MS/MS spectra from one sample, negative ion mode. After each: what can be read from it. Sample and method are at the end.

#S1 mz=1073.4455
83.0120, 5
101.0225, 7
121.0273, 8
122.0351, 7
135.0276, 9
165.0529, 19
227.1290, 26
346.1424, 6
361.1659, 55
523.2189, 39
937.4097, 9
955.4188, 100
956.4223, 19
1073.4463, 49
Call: Not annotated. Collision energy 27.5.

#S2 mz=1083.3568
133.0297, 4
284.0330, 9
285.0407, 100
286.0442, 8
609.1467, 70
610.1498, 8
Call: Unassigned. Collision energy 27.5.

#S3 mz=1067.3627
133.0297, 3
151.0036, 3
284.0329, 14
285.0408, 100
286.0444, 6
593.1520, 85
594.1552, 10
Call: Unknown. Collision energy 27.5.

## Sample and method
Species named by the depositors: Platycodon grandiflorus
Mass spectrometer: Q Exactive
Data set: Reference metabolome of Platycodon grandiflorus, several tissues, redundant spectra removed
